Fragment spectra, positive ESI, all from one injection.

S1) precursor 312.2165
strong (>30%): 85.0284 [C4H5O2+] 312.2167 [precursor]
medium (5-30%): 60.0810 [C3H10N+] 123.1168 [C9H15+] 151.1118 [C10H15O+] 253.1432 [C14H21O4+ (loss of C3H9N)]
weak (<5%): 67.0543 [C5H7+] 81.0699 [C6H9+] 95.0491 133.1011 144.1018 169.1222
[M+H]+ of CAR 10:2, C17H29NO4 (rule-based lipid annotation). Double-bond position and branching are not determined. It comes off at 12.4 min.

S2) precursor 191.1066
strong (>30%): 145.1013 [C11H13+ (loss of CH2O2)] 191.1067 [precursor]
medium (5-30%): 117.0698 [C9H9+ (loss of C3H6O2)] 131.0856 [C10H11+ (loss of C2H4O2)] 133.1012 [C10H13+ (loss of C2H2O2)] 163.0755 [C10H11O2+ (loss of C2H4)] 163.1117 [C11H15O+ (loss of CO)] 173.0961 [C12H13O+ (loss of H2O)]
weak (<5%): 55.0182 [C3H3O+] 91.0543 [C7H7+] 105.0699 [C8H9+ (loss of C4H6O2)] 107.0491 [C7H7O+ (loss of C5H8O)] 119.0855 [C9H11+ (loss of C3H4O2)] 129.0702 [C10H9+ (loss of C2H6O2)] 135.0802 [C9H11O+ (loss of C3H4O)] 147.0802 [C10H11O+ (loss of C2H4O)] 149.0962 [C10H13O+ (loss of C2H2O)] 173.1323
The ion is C12H15O2+. Possibly formed in the source. Confidence 1.00. It comes off at 12.4 min.

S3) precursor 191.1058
strong (>30%): 191.1064 [precursor]
medium (5-30%): 107.0494 [C7H7O+ (loss of C5H8O)] 117.0697 [C9H9+ (loss of C3H6O2)] 131.0858 [C10H11+ (loss of C2H4O2)] 135.0804 [C9H11O+ (loss of C3H4O)] 145.1011 [C11H13+ (loss of CH2O2)] 163.1119 [C11H15O+ (loss of CO)] 173.0962 [C12H13O+ (loss of H2O)]
weak (<5%): 79.0541 [C6H7+] 95.0491 [C6H7O+ (loss of C6H8O)] 95.0854 [C7H11+ (loss of C5H4O2)] 97.0648 [C6H9O+ (loss of C6H6O)] 135.1163 [C10H15+ (loss of C2O2)] 147.0802 [C10H11O+ (loss of C2H4O)] 149.0957 [C10H13O+ (loss of C2H2O)] 155.0856 [C12H11+ (loss of 2 H2O)] 163.0751 [C10H11O2+ (loss of C2H4)] 167.9769
The ion is C12H15O2+. Confidence 1.00. It comes off at 12.7 min.

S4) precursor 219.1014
strong (>30%): 219.1015 [precursor]
medium (5-30%): 145.1012 [C11H13+ (loss of C2H2O3)] 155.0854 [C12H11+ (loss of CH2O2 + H2O)] 163.0753 [C10H11O2+ (loss of C3H4O)] 173.0961 [C12H13O+ (loss of CH2O2)] 191.1067 [C12H15O2+ (loss of CO)]
weak (<5%): 107.0489 117.0697 146.0726 201.0913
The ion is C13H15O3+. Confidence 1.00. It comes off at 12.3 min.

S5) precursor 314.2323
strong (>30%): 85.0284 [C4H5O2+] 314.2326 [precursor]
medium (5-30%): 60.0811 [C3H10N+] 153.1272 [C10H17O+] 255.1589 [C14H23O4+ (loss of C3H9N)]
weak (<5%): 117.8355 125.1325 129.9931 135.1168 [C10H15+] 149.0305 310.8068
CAR 10:1, C17H32NO4, [M]+ (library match). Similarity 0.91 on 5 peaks. It comes off at 12.5 min.

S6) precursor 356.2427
strong (>30%): 356.2428 [precursor]
medium (5-30%): 60.0811 [C3H10N+] 85.0283 [C4H5O2+] 109.1014 [C8H13+] 135.1168 [C10H15+] 153.1273 [C10H17O+] 297.1699 [C16H25O5+ (loss of C3H9N)]
weak (<5%): 71.0492 [C4H7O+] 93.0700 [C7H9+] 107.0856 [C8H11+] 144.1018 [C7H14NO2+] 145.0496 [C6H9O4+] 151.1118 [C10H15O+] 195.1381 [C12H19O2+] 213.0755 [C10H13O5+] 232.1182 [C10H18NO5+] 274.1433 279.1588 [C16H23O4+ (loss of C3H11NO)]
C19H34NO5+; most likely C19H33NO5 as [M+H]+. No structure assigned. Confidence 0.93. It comes off at 12.4 min.

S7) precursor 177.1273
strong (>30%): 117.0699 [C9H9+ (loss of C3H8O)] 159.1169 [C12H15+ (loss of H2O)] 177.1274 [precursor]
medium (5-30%): 91.0541 [C7H7+ (loss of C5H10O)] 93.0699 [C7H9+ (loss of C5H8O)] 105.0698 [C8H9+ (loss of C4H8O)] 107.0854 [C8H11+ (loss of C4H6O)] 117.0336 119.0857 [C9H11+ (loss of C3H6O)] 121.0646 [C8H9O+ (loss of C4H8)] 121.1008 [C9H13+ (loss of C3H4O)] 131.0855 [C10H11+ (loss of C2H6O)] 145.0283 149.0960 [C10H13O+ (loss of C2H4)]
weak (<5%): 55.0546 [C4H7+] 133.1009 [C10H13+ (loss of C2H4O)] 149.0595 159.0805
The ion is C12H17O+. Confidence 1.00. It comes off at 12.4 min.

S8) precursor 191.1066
strong (>30%): 117.0698 [C9H9+ (loss of C3H6O2)] 145.1012 [C11H13+ (loss of CH2O2)] 163.0753 [C10H11O2+ (loss of C2H4)] 191.1066 [precursor]
medium (5-30%): 107.0491 [C7H7O+ (loss of C5H8O)]
weak (<5%): 91.0541 118.0775 119.0856
The ion is C12H15O2+. Possibly formed in the source. Confidence 1.00. It comes off at 12.3 min.

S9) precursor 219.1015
strong (>30%): 219.1017 [precursor]
medium (5-30%): 145.1012 [C11H13+ (loss of C2H2O3)] 159.1168 163.0752 [C10H11O2+ (loss of C3H4O)] 173.0961 [C12H13O+ (loss of CH2O2)] 191.1067 [C12H15O2+ (loss of CO)] 201.1277 201.1638
weak (<5%): 117.0703 [C9H9+] 119.0855 [C9H11+] 119.9604 121.1013 [C9H13+ (loss of C4H2O3)] 131.0858 [C10H11+ (loss of C3H4O3)] 135.1160 [C10H15+ (loss of C3O3)] 155.0855 [C12H11+ (loss of CH2O2 + H2O)] 173.1329 191.1424 203.1435
The ion is C13H15O3+. Class: Phenylpropanoic acids. Confidence 1.00. It comes off at 12.4 min.

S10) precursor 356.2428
strong (>30%): 356.2412 [precursor]
medium (5-30%): 60.0809 [C3H10N+] 85.0285 [C4H5O2+] 135.1169 [C10H15+] 153.1276 [C10H17O+]
weak (<5%): 63.8980 67.0542 [C5H7+] 69.0700 [C5H9+] 79.0539 [C6H7+] 81.0699 [C6H9+] 107.0851 [C8H11+] 109.9247 111.0804 [C7H11O+] 126.0911 [C7H12NO+] 145.0484 195.1380 [C12H19O2+] 274.1418 297.1695 [C16H25O5+ (loss of C3H9N)]
CAR 12:2;O, C19H33NO5, [M+H]+; acylcarnitine by its class-specific fragments. It comes off at 12.6 min.

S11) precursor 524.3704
strong (>30%): 104.1070 [C5H14NO+] 184.0734 [C5H15NO4P+] 524.3708 [precursor]
medium (5-30%): 86.0964 [C5H12N+] 506.3600 [C26H53NO6P+ (loss of H2O)]
weak (<5%): 258.1102 341.3052
lysophosphatidylcholine; LPC 18:0; C26H54NO7P; [M+H]+. It comes off at 12.6 min.

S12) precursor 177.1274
strong (>30%): 117.0699 [C9H9+ (loss of C3H8O)] 159.1169 [C12H15+ (loss of H2O)] 177.1274 [precursor]
medium (5-30%): 105.0700 [C8H9+ (loss of C4H8O)] 107.0856 [C8H11+ (loss of C4H6O)] 119.0856 [C9H11+ (loss of C3H6O)] 131.0856 [C10H11+ (loss of C2H6O)]
weak (<5%): 55.0546 [C4H7+] 91.0541 [C7H7+ (loss of C5H10O)] 93.0700 121.0647 121.1014 144.0931 149.0962 [C10H13O+ (loss of C2H4)] 159.0818
The ion is C12H17O+. Confidence 1.00. It comes off at 12.3 min.

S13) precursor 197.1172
strong (>30%): 133.1012 [C10H13+ (loss of CH2O2 + H2O)] 151.1118 [C10H15O+ (loss of CH2O2)] 179.1066 [C11H15O2+ (loss of H2O)] 197.1166 [precursor]
medium (5-30%): 81.0700 [C6H9+] 93.0700 [C7H9+] 135.1171 [C10H15+ (loss of CH2O3)] 137.0961 [C9H13O+ (loss of C2H4O2)] 137.1326 151.0760 [C9H11O2+ (loss of C2H6O)] 154.0623 [C8H10O3+•] 161.0959 [C11H13O+ (loss of 2 H2O)] 169.0860 [C9H13O3+ (loss of C2H4)] 182.0578
weak (<5%): 67.0542 95.0852 [C7H11+] 105.0697 [C8H9+ (loss of C3H8O3)] 123.1169 [C9H15+ (loss of C2H2O3)]
C11H17O3+; most likely C11H16O3 as [M+H]+. No structure assigned. Confidence 0.72. It comes off at 12.3 min.

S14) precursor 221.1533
strong (>30%): 161.1328 [C12H17+ (loss of C2H4O2)] 203.1424 [C14H19O+ (loss of H2O)] 221.1534 [precursor]
medium (5-30%): 93.0701 [C7H9+] 105.0695 [C8H9+] 107.0855 [C8H11+] 119.0857 [C9H11+] 121.1009 [C9H13+] 133.1013 [C10H13+ (loss of C4H8O2)] 137.0963 [C9H13O+ (loss of C5H8O)] 147.0806 [C10H11O+ (loss of C4H10O)] 159.1174 [C12H15+ (loss of C2H6O2)] 161.0959 [C11H13O+ (loss of C3H8O)] 175.1116 [C12H15O+ (loss of C2H6O)] 175.1484 [C13H19+ (loss of CH2O2)] 185.1329 [C14H17+ (loss of 2 H2O)] 193.1584 [C13H21O+ (loss of CO)] 203.1069
The ion is C14H21O2+. Confidence 1.00. It comes off at 12.5 min.

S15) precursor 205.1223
strong (>30%): 159.1169 [C12H15+ (loss of CH2O2)] 163.0753 [C10H11O2+ (loss of C3H6)] 205.1223 [precursor]
medium (5-30%): 107.0492 [C7H7O+ (loss of C6H10O)] 117.0698 [C9H9+ (loss of C4H8O2)] 119.0855 [C9H11+ (loss of C4H6O2)] 149.0234 177.0916 [C11H13O2+ (loss of C2H4)] 187.1481
weak (<5%): 55.0546 89.9037 92.0792 105.0698 [C8H9+] 121.1016 131.0856 135.0803 177.1272 187.0755
The ion is C13H17O2+. Class: Phenylpropanoic acids. Confidence 1.00. It comes off at 12.4 min.

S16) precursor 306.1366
strong (>30%): 118.0321 [C4H8NOS+] 125.0962 [C8H13O+] 146.0271 [C5H8NO2S+] 200.1103 [C10H18NOS+]
medium (5-30%): 55.0182 [C3H3O+] 55.0545 [C4H7+] 76.0214 [C2H6NS+] 88.0389 [C3H6NO2+] 130.0498 [C5H8NO3+] 167.1437 [C11H19O+] 189.1655 218.1211 [C10H20NO2S+ (loss of C3H4O3)] 224.1100 [C12H18NOS+ (loss of CH6O4)] 242.1217 [C12H20NO2S+ (loss of CH2O2 + H2O)] 246.1160 [C11H20NO3S+ (loss of C2H4O2)] 247.1002 [C11H19O4S+ (loss of C2H5NO)] 260.1306 [C12H22NO3S+ (loss of CH2O2)] 264.1262 [C11H22NO4S+ (loss of C2H2O)]
C13H24NO5S+; most likely C13H23NO5S as [M+H]+. No structure assigned. Confidence 0.95. It comes off at 12.4 min.

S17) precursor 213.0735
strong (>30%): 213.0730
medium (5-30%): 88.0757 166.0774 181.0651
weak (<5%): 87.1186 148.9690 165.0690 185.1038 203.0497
Unknown. It comes off at 12.6 min.

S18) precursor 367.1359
strong (>30%): 191.1042 [C10H16NaO2+] 199.0213 [C6H8NaO6+]
medium (5-30%): 181.0105 [C6H6NaO5+] 367.1377 [precursor]
weak (<5%): 56.9619
C16H24NaO8+; most likely C16H24O8 as [M+Na]+. No structure assigned. Confidence 0.99. It comes off at 12.7 min.

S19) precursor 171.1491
strong (>30%): 89.0709 [C3H9N2O+ (loss of C6H10)] 171.1492 [precursor]
medium (5-30%): 72.0445 [C3H6NO+ (loss of C6H13N)] 83.0854 [C6H11+ (loss of C3H8N2O)]
weak (<5%): 55.0545 148.0191
C9H19N2O+; most likely C9H18N2O as [M+H]+. No structure assigned. Confidence 0.90. It comes off at 12.4 min.
Possible structures for C9H18N2O [M+H]+ (probability): 3-Cyclohexyl-1,1-dimethylurea, CN(C)C(=O)NC1CCCCC1 (0.28); other (0.72)

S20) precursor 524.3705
strong (>30%): 104.1070 [C5H14NO+] 184.0734 [C5H15NO4P+] 524.3711 [precursor]
medium (5-30%): 86.0964 [C5H12N+] 506.3600 [C26H53NO6P+ (loss of H2O)]
weak (<5%): 258.1109 341.3049
Lipid: LPC 18:0 (C26H54NO7P, [M+H]+). It comes off at 12.5 min.

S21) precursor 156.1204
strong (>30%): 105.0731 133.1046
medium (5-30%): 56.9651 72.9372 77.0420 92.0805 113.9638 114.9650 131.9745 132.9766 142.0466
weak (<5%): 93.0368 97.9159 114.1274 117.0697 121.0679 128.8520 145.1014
No confident match or formula. It comes off at 12.3 min.

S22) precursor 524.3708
strong (>30%): 104.1070 [C5H14NO+] 184.0734 [C5H15NO4P+] 524.3710 [precursor]
medium (5-30%): 86.0964 [C5H12N+] 506.3601 [C26H53NO6P+ (loss of H2O)]
weak (<5%): 60.0811 341.3052
[M+H]+ of LPC 18:0, C26H54NO7P (rule-based lipid annotation). It comes off at 12.4 min.

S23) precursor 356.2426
strong (>30%): 356.2422 [precursor]
medium (5-30%): 60.0811 [C3H10N+] 85.0283 [C4H5O2+] 135.1169 [C10H15+] 153.1274 [C10H17O+]
weak (<5%): 67.0543 [C5H7+] 71.0491 [C4H7O+] 79.0542 [C6H7+] 81.0697 [C6H9+] 93.0696 [C7H9+] 107.0852 [C8H11+] 144.1018 [C7H14NO2+] 151.1116 [C10H15O+] 177.1271 [C12H17O+] 195.1375 [C12H19O2+] 213.0757 [C10H13O5+] 274.1448 297.1687 [C16H25O5+ (loss of C3H9N)]
C19H34NO5+; most likely C19H33NO5 as [M+H]+. No structure assigned. Confidence 0.93. It comes off at 12.5 min.

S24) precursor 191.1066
strong (>30%): 191.1065 [precursor]
medium (5-30%): 131.0853 [C10H11+ (loss of C2H4O2)] 145.1013 [C11H13+ (loss of CH2O2)] 163.0753 [C10H11O2+ (loss of C2H4)] 163.1117 [C11H15O+ (loss of CO)] 173.0959 [C12H13O+ (loss of H2O)]
weak (<5%): 93.0700 [C7H9+ (loss of C5H6O2)] 105.0700 [C8H9+ (loss of C4H6O2)] 107.0855 [C8H11+ (loss of C4H4O2)] 117.0697 [C9H9+ (loss of C3H6O2)] 119.0858 [C9H11+ (loss of C3H4O2)] 121.0647 [C8H9O+ (loss of C4H6O)] 121.1009 [C9H13+ (loss of C3H2O2)] 135.0806 [C9H11O+ (loss of C3H4O)] 135.1169 [C10H15+ (loss of C2O2)] 147.1168 [C11H15+ (loss of CO2)] 149.0956 [C10H13O+ (loss of C2H2O)] 167.9771
The ion is C12H15O2+. Confidence 1.00. It comes off at 12.6 min.
Possible structures (probability): CCC=Cc1oc(O)c2c1CCC=C2 as [M+H]+ (0.09); O=C1CC2CCC(=O)C2CC=CCCO1 as [M+H-H2O]+ (0.05); O=C(O)CCCCCCC1=CC=CC1=O as [M+H-H2O]+ (in silico) (0.04); other (0.82)

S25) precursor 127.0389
strong (>30%): 127.0390 [precursor]
medium (5-30%): 71.0493 [C4H7O+ (loss of C2O2)] 99.0439 [C5H7O2+ (loss of CO)] 109.0285 [C6H5O2+ (loss of H2O)]
weak (<5%): 53.0390 [C4H5+ (loss of C2H2O3)] 53.9395 55.0182 [C3H3O+ (loss of C3H4O2)] 55.9731 57.0338 [C3H5O+ (loss of C3H2O2)] 57.0701 81.0334 [C5H5O+ (loss of CH2O2)] 81.0699 82.0288 84.0444 84.9600 109.0400 110.0238 123.8958
The ion is C6H7O3+. Confidence 1.00. It comes off at 12.4 min.

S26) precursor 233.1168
strong (>30%): 215.1065 [C14H15O2+ (loss of H2O)] 233.1170 [precursor]
medium (5-30%): 121.0646 [C8H9O+] 135.0802 [C9H11O+ (loss of C5H6O2)] 145.1017 [C11H13+ (loss of C3H4O3)] 149.0597 [C9H9O2+ (loss of C5H8O)] 169.1013 [C13H13+ (loss of CH2O2 + H2O)] 173.0959 [C12H13O+ (loss of C2H4O2)] 187.1117 [C13H15O+ (loss of CH2O2)] 189.1273 [C13H17O+ (loss of CO2)] 191.1064 [C12H15O2+ (loss of C2H2O)] 205.1216 [C13H17O2+ (loss of CO)]
weak (<5%): 91.0546 [C7H7+] 117.0698 [C9H9+] 131.0853 [C10H11+] 155.0856 [C12H11+ (loss of C2H6O3)] 159.1169 [C12H15+ (loss of C2H2O3)] 189.0919 [C12H13O2+ (loss of C2H4O)]
C14H17O3+; most likely C14H16O3 as [M+H]+. No structure assigned. Confidence 0.74. It comes off at 12.6 min.

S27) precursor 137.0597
strong (>30%): 81.0699 [C6H9+ (loss of C2O2)] 95.0855 109.0648 [C7H9O+ (loss of CO)] 137.0598 [precursor]
medium (5-30%): 57.0702 67.0544 [C5H7+ (loss of C3H2O2)] 69.0700 79.0542 [C6H7+ (loss of C2H2O2)] 91.0545 [C7H7+ (loss of CH2O2)]
weak (<5%): 69.0337 [C4H5O+ (loss of C4H4O)] 77.1116 93.0698 95.8877 109.1014 119.0497
The ion is C8H9O2+. Confidence 1.00. It comes off at 12.5 min.

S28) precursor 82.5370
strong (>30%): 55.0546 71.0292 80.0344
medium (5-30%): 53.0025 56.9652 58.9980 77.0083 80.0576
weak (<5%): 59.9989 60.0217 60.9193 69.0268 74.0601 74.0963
No confident match or formula. It comes off at 12.7 min.

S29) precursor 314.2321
strong (>30%): 85.0284 [C4H5O2+] 314.2324 [precursor]
medium (5-30%): 60.0811 [C3H10N+] 153.1275 [C10H17O+] 255.1591 [C14H23O4+ (loss of C3H9N)]
weak (<5%): 69.0700 81.0699 109.1010 125.1326 135.1167 [C10H15+] 144.1020 171.0652 171.1378
Lipid CAR 10:1 (C17H32NO4, [M]+), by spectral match. Double-bond position and branching are not determined. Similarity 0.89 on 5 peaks. It comes off at 12.3 min.

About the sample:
Species: Homo sapiens
Sample metadata: material: urine; method: LC-MS/MS positive, data-dependent MS2 setting IE0; treatment: nonsmokers
Dataset: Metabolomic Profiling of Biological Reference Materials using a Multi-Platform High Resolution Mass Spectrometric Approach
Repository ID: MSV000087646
